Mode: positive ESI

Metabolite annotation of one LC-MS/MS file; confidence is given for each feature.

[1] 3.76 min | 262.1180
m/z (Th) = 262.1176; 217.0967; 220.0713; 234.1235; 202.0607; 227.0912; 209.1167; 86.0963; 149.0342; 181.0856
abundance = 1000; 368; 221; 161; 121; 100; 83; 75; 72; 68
annotation = precursor; C12H13N2O2+; C10H10N3O3+; C12H16N3O2+; C10H8N3O2+; -; -; C5H12N+; C7H5N2O2+; C10H13O3+
-> Imazapyr, CC(C)C1(C)NC(c2ncccc2C(=O)O)=NC1=O; C13H15N3O3, [M+H]+. No standard was run.
Candidates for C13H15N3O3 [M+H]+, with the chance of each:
Imazapyr, CC(C)C1(C)NC(c2ncccc2C(=O)O)=NC1=O: 97%
not listed: 3%

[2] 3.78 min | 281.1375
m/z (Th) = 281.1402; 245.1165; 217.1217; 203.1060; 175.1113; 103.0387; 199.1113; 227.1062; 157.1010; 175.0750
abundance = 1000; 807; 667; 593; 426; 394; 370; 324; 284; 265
annotation = precursor; C15H17O3+; C14H17O2+; C13H15O2+; C12H15O+; -; C14H15O+; C15H15O2+; C12H13+; C11H11O2+
-> Formula C15H20O5, ion [M+H]+. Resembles Artemisitene (C=C1C(=O)OC2OC3(C)CCC4C(C)CCC1C24OO3) but not peak for peak; possibly an isomer. Class: Prenol lipids.

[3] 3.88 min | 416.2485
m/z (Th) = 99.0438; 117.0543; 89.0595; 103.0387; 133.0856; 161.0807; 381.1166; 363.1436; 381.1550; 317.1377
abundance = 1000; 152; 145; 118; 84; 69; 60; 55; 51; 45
annotation = C5H7O2+; C5H9O3+; C4H9O2+; C4H7O3+; -; C7H13O4+; -; -; -; -
-> Ion C17H38NO10+, likely [M+NH4]+ of C17H34O10; structure open.

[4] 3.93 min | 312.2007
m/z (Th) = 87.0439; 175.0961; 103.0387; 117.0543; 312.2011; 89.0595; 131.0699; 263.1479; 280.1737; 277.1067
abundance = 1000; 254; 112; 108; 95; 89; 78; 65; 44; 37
annotation = C4H7O2+; -; C4H7O3+; C5H9O3+; precursor; C4H9O2+; C6H11O3+; C12H23O6+; -; -
-> Ion C13H30NO7+, likely [M+NH4]+ of C13H26O7; structure open. Likely class: Organooxygen compounds.
Candidates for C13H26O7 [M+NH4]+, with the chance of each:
COCCOCCOCCOCCOCCOC(C)=O: 18%
2-methoxy-1,4,7,10,13,16-hexaoxacyclooctadecane, COC1COCCOCCOCCOCCOCCO1: 7%
COCCOCCOCCOCCOCCOCC=O: 3%
not listed: 72%

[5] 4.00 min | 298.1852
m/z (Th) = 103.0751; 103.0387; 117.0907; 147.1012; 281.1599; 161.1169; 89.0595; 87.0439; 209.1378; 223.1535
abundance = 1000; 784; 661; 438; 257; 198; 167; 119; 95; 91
annotation = C5H11O2+; C4H7O3+; C6H13O2+; C7H15O3+; C12H25O7+; C8H17O3+; C4H9O2+; C4H7O2+; C9H21O5+; C10H23O5+
-> Ion C12H28NO7+, likely [M+NH4]+ of C12H24O7; structure open.
